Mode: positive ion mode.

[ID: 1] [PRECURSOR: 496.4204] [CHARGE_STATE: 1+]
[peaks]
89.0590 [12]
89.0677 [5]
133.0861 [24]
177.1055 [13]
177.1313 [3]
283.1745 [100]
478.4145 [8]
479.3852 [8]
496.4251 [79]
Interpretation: C26H58NO7+; most likely C26H54O7 as [M+NH4]+. No structure assigned. Confidence 0.93. Retention 0.1 min.
Candidates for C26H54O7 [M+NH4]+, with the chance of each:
  3,6,9,12,15,18-Hexaoxadotriacontan-1-ol, CCCCCCCCCCCCCCOCCOCCOCCOCCOCCOCCO, p=0.30
  CCCCCCCCCCCCC(C)OCCOCCOCCOCCOCCOCCO (in silico), p=0.07
  other, p=0.63
Peak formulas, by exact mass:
  496.4251 C26H58NO7+ (precursor)
  283.1745 C12H27O7+

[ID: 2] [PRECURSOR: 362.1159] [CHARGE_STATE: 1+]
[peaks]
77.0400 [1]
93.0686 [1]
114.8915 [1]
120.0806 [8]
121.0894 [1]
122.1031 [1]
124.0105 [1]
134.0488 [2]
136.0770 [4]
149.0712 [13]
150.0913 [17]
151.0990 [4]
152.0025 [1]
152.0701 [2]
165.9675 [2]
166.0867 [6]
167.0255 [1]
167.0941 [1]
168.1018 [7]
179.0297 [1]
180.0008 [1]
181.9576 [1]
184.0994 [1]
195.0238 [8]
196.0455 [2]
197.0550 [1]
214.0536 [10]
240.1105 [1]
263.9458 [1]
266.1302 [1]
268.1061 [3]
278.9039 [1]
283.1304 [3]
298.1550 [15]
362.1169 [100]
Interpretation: Omeprazole sulfone, COc1ccc2nc(S(=O)(=O)Cc3ncc(C)c(OC)c3C)[nH]c2c1; C17H19N3O4S, [M+H]+. No standard was run. Confidence 0.93. Retention 0.4 min.
Candidates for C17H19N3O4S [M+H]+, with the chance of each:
  Omeprazole sulfone, COc1ccc2nc(S(=O)(=O)Cc3ncc(C)c(OC)c3C)[nH]c2c1, p=0.93
  other, p=0.07
Peak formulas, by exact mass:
  362.1169 C17H20N3O4S+ (precursor)
  298.1550 C17H20N3O2+ (loss of O2S)
  266.1302 C16H16N3O+ (loss of CH4O3S)
  214.0536 C9H12NO3S+
  168.1018 C9H14NO2+
  166.0867 C9H12NO2+
  152.0701 C8H10NO2+
  152.0025 C3H6NO4S+
  151.0990 C9H13NO+•
  150.0913 C9H12NO+
  149.0712 C8H9N2O+
  136.0770 C8H10NO+
  120.0806 C8H10N+

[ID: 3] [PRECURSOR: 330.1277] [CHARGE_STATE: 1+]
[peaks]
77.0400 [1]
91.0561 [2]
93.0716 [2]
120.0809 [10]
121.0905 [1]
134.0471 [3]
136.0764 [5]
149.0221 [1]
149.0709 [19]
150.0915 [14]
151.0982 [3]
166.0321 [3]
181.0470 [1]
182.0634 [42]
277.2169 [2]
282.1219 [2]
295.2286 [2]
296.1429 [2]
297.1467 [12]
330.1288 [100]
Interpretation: Putatively Ufiprazole (C17H19N3O2S, [M+H]+): COc1ccc2[nH]c(SCc3ncc(C)c(OC)c3C)nc2c1. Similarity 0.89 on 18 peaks. Retention 0.5 min.
Peak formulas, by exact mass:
  330.1288 C17H20N3O2S+ (precursor)
  297.1467 C17H19N3O2+•
  182.0634 C9H12NOS+
  166.0321 C8H8NOS+
  150.0915 C9H12NO+
  149.0709 C8H9N2O+
  136.0764 C8H10NO+
  120.0809 C8H10N+

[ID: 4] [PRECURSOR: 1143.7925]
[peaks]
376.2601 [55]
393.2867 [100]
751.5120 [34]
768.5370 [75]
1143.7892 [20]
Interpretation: Not annotated. Retention 0.6 min.

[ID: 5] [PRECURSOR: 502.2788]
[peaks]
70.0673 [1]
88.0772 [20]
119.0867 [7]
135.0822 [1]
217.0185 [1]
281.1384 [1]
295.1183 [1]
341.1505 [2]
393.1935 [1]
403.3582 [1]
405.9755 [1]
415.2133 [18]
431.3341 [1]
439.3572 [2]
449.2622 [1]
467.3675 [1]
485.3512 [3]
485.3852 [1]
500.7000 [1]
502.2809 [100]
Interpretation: Unassigned. Retention 0.7 min.

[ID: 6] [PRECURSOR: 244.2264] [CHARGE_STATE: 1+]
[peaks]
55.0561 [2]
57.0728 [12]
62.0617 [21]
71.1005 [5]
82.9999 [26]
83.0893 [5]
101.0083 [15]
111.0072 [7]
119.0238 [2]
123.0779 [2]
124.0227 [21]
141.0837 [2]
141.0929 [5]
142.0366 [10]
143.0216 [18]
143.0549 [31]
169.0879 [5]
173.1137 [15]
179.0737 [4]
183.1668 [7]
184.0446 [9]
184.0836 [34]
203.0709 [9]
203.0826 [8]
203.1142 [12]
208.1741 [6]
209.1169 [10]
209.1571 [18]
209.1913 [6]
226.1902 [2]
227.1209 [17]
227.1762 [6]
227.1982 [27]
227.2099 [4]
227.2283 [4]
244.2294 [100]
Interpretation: NAE 12:0, C14H29NO2, [M+H]+; N-acylethanolamine by its class-specific fragments. Retention 1.1 min.
Peak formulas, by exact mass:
  244.2294 C14H30NO2+ (precursor)
  209.1913 C14H25O+ (loss of H2O + NH3)

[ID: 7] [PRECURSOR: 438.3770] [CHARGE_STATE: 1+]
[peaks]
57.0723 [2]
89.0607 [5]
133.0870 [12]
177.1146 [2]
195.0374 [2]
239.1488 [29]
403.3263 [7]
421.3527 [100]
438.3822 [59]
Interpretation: C23H52NO6+; most likely C23H48O6 as [M+NH4]+. No structure assigned. Confidence 0.94. Retention 1.8 min.
Candidates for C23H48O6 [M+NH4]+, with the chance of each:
  2-[2-[2-[2-(2-tridecoxyethoxy)ethoxy]ethoxy]ethoxy]ethanol, CCCCCCCCCCCCCOCCOCCOCCOCCOCCO, p=0.46
  other, p=0.54
Peak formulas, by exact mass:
  438.3822 C23H52NO6+ (precursor)
  421.3527 C23H49O6+ (loss of NH3)
  239.1488 C10H23O6+

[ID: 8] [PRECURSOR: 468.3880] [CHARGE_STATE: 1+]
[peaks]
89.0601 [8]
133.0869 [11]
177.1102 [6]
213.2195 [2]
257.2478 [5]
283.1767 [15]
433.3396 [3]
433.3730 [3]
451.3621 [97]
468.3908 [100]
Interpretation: C24H54NO7+; most likely C24H50O7 as [M+NH4]+. No structure assigned. Likely class: Organooxygen compounds. Confidence 0.92. Retention 1.8 min.
Candidates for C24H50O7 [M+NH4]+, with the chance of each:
  Hexaethylene glycol monododecyl ether, CCCCCCCCCCCCOCCOCCOCCOCCOCCOCCO, p=0.45
  CCCCCCCCCCC(C)OCCOCCOCCOCCOCCOCCO (in silico), p=0.04
  CCCCCCCC(CCCC)OCCOCCOCCOCCOCCOCCO, p=0.03
  other, p=0.48
Peak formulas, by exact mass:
  468.3908 C24H54NO7+ (precursor)
  451.3621 C24H51O7+ (loss of NH3)
  283.1767 C12H27O7+
  257.2478 C16H33O2+

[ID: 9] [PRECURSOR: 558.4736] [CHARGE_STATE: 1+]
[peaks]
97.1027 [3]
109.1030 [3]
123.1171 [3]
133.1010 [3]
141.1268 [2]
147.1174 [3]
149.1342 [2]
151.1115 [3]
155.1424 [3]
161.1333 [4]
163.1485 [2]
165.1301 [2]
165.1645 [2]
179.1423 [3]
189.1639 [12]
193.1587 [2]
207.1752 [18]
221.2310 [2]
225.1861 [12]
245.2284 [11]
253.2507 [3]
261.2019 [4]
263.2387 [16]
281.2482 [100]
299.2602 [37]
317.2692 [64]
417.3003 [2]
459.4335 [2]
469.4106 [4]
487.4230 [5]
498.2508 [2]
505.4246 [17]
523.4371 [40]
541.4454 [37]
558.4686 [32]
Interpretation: Ion formula probably C32H64NO6+. Confidence 0.89. Retention 1.9 min.
Peak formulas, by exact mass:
  558.4686 C32H64NO6+ (precursor)
  541.4454 C32H61O6+ (loss of NH3)
  523.4371 C32H59O5+ (loss of H2O + NH3)
  505.4246 C32H57O4+ (loss of 2 H2O + NH3)
  317.2692 C18H37O4+
  299.2602 C18H35O3+
  281.2482 C18H33O2+
  263.2387 C18H31O+
  245.2284 C18H29+
  225.1861 C14H25O2+
  207.1752 C14H23O+
  189.1639 C14H21+

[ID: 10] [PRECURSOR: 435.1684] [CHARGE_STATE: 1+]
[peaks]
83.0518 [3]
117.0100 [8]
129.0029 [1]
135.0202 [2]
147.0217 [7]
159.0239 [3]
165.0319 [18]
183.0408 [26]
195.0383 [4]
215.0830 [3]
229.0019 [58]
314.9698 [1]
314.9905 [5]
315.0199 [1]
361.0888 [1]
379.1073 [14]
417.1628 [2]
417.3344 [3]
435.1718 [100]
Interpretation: C19H33O7P2+; most likely C19H32O7P2 as [M+H]+. No structure assigned. Confidence 0.93. Retention 2.0 min.
Candidates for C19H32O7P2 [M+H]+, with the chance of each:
  CC(C)(C)c1ccc(OP2OCC(CO)(COP(O)O)CO2)c(C(C)(C)C)c1 (in silico), p=0.20
  other, p=0.80
Peak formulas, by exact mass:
  435.1718 C19H33O7P2+ (precursor)
  379.1073 C15H25O7P2+ (loss of C4H8)
  229.0019 C5H11O6P2+
  215.0830 C10H16O3P+
  165.0319 C5H10O4P+
  147.0217 C5H8O3P+

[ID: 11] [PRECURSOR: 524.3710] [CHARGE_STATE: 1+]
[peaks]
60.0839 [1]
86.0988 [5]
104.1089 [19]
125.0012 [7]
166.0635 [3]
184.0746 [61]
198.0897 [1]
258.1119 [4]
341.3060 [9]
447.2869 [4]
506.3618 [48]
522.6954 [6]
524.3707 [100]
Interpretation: [M+H]+ of LPC 18:0, C26H54NO7P; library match, given at the level the spectrum supports. Branching and the place of the chain on the backbone are not determined. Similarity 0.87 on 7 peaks. Retention 2.4 min.
Peak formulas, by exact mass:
  524.3707 C26H55NO7P+ (precursor)
  506.3618 C26H53NO6P+ (loss of H2O)
  447.2869 C23H44O6P+ (loss of C3H11NO)
  341.3060 C21H41O3+
  184.0746 C5H15NO4P+
  166.0635 C5H13NO3P+

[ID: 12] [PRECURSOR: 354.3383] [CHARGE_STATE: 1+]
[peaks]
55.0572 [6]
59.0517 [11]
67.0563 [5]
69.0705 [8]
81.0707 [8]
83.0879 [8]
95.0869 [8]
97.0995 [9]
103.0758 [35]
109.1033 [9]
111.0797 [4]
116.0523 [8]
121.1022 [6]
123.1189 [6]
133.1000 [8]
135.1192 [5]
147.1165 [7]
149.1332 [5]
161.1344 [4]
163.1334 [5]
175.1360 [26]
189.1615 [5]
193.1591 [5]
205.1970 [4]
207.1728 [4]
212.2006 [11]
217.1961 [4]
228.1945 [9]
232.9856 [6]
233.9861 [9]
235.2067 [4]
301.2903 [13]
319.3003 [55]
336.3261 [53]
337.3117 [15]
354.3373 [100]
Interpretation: The ion is C22H44NO2+. Confidence 1.00. Retention 2.7 min.
Peak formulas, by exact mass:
  354.3373 C22H44NO2+ (precursor)
  337.3117 C22H41O2+ (loss of NH3)
  336.3261 C22H42NO+ (loss of H2O)
  319.3003 C22H39O+ (loss of H2O + NH3)
  301.2903 C22H37+ (loss of 2 H2O + NH3)
  212.2006 C13H26NO+
  193.1591 C13H21O+
  149.1332 C11H17+
  147.1165 C11H15+
  121.1022 C9H13+
  103.0758 C5H11O2+
  81.0707 C6H9+
  69.0705 C5H9+

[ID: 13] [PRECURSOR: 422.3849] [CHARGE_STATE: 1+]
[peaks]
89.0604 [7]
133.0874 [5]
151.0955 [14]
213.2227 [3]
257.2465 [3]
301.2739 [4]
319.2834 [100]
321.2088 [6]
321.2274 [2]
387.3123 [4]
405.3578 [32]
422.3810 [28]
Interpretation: C23H52NO5+; most likely C23H48O5 as [M+NH4]+. No structure assigned. Likely class: Organooxygen compounds. Confidence 0.97. Retention 2.9 min.
Peak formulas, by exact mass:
  422.3810 C23H52NO5+ (precursor)
  405.3578 C23H49O5+ (loss of NH3)
  319.2834 C18H39O4+

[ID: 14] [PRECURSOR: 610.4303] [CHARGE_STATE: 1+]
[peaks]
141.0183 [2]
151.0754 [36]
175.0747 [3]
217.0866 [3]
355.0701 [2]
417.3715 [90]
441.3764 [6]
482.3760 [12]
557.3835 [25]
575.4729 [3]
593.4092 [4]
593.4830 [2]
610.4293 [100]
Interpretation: C34H60NO8+; most likely C34H56O8 as [M+NH4]+. No structure assigned. Confidence 1.00. Retention 3.1 min.
Candidates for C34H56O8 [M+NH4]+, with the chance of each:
  Cc1c(OC2OC(C(=O)O)C(O)C(O)C2O)cc2c(c1C)OC(C)(CCCC(C)CCCC(C)CCCC(C)C)CC2 (in silico), p=0.19
  other, p=0.81
Peak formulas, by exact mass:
  610.4293 C34H60NO8+ (precursor)
  593.4092 C34H57O8+ (loss of NH3)
  557.3835 C34H53O6+ (loss of 2 H2O + NH3)
  482.3760 C32H50O3+•
  441.3764 C30H49O2+
  417.3715 C28H49O2+
  151.0754 C9H11O2+

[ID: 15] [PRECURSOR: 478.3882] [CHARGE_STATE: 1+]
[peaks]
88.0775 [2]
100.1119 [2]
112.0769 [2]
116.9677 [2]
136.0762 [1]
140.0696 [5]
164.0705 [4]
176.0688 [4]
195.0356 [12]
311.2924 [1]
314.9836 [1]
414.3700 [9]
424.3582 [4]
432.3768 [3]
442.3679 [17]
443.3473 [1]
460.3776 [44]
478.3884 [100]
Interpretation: The ion is C29H52NO4+. Confidence 0.99. Retention 3.4 min.
Peak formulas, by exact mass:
  478.3884 C29H52NO4+ (precursor)
  460.3776 C29H50NO3+ (loss of H2O)
  442.3679 C29H48NO2+ (loss of 2 H2O)
  424.3582 C29H46NO+ (loss of 3 H2O)
  164.0705 C9H10NO2+
  112.0769 C6H10NO+
  100.1119 C6H14N+

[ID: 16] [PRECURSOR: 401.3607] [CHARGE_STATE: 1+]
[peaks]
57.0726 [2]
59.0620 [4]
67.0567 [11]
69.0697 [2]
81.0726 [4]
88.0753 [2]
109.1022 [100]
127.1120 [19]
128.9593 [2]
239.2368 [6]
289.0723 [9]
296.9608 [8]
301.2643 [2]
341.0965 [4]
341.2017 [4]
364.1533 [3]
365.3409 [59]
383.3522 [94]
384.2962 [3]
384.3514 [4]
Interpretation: C24H49O4+; most likely C24H48O4 as [M+H]+. No structure assigned. Likely class: Fatty Acyls. Confidence 0.98. Retention 3.7 min.
Peak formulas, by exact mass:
  383.3522 C24H47O3+ (loss of H2O)
  365.3409 C24H45O2+ (loss of 2 H2O)
  239.2368 C16H31O+
  127.1120 C8H15O+
  109.1022 C8H13+

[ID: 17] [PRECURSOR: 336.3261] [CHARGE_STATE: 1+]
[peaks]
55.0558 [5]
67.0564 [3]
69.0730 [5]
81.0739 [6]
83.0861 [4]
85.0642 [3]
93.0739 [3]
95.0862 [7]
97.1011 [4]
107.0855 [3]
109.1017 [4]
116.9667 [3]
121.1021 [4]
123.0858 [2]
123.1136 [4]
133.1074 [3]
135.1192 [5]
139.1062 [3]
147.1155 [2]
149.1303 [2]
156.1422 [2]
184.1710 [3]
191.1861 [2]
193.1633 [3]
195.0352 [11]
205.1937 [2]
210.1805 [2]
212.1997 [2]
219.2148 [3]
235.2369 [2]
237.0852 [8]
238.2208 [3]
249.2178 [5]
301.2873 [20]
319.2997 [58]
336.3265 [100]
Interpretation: The ion is C22H42NO+. Confidence 0.97. Retention 3.9 min.
Peak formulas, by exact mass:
  336.3265 C22H42NO+ (precursor)
  319.2997 C22H39O+ (loss of NH3)
  184.1710 C11H22NO+
  121.1021 C9H13+
  109.1017 C8H13+
  107.0855 C8H11+
  97.1011 C7H13+
  95.0862 C7H11+
  85.0642 C5H9O+
  83.0861 C6H11+

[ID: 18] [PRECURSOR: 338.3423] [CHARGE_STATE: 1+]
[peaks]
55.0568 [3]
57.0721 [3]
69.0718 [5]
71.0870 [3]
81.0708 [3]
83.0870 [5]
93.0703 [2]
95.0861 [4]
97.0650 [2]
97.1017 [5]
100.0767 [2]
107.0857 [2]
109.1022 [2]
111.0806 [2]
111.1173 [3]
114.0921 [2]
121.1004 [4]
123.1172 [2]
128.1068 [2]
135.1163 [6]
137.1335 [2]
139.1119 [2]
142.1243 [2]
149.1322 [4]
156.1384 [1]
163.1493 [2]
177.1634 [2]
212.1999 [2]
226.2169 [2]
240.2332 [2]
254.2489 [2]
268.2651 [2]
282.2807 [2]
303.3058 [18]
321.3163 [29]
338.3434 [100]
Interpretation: The ion is C22H44NO+. Confidence 1.00. Retention 4.6 min.
Peak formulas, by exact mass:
  338.3434 C22H44NO+ (precursor)
  321.3163 C22H41O+ (loss of NH3)
  303.3058 C22H39+ (loss of H2O + NH3)
  282.2807 C18H36NO+ (loss of C4H8)
  268.2651 C17H34NO+ (loss of C5H10)
  254.2489 C16H32NO+ (loss of C6H12)
  240.2332 C15H30NO+ (loss of C7H14)
  226.2169 C14H28NO+
  177.1634 C13H21+
  163.1493 C12H19+
  156.1384 C9H18NO+
  149.1322 C11H17+
  139.1119 C9H15O+
  137.1335 C10H17+
  135.1163 C10H15+
  128.1068 C7H14NO+
  123.1172 C9H15+
  114.0921 C6H12NO+
  111.1173 C8H15+
  111.0806 C7H11O+
  109.1022 C8H13+
  107.0857 C8H11+
  100.0767 C5H10NO+
  97.1017 C7H13+
  97.0650 C6H9O+
  95.0861 C7H11+
  93.0703 C7H9+
  81.0708 C6H9+

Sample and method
Organism or sample type: Homo sapiens
Study design: Plasma from patients with treatment-resistant depression undergoing electroconvulsive therapy was profiled by untargeted LC-MS. Samples were taken before the first ECT treatment and about 3 weeks later, before the tenth treatment, to look for biomarkers of treatment response.
Time: baseline before first ECT
Material: blood plasma
Method: QTOF positive mode
Clinical group: treatment-resistant depression
Treatment: electroconvulsive therapy
Dataset: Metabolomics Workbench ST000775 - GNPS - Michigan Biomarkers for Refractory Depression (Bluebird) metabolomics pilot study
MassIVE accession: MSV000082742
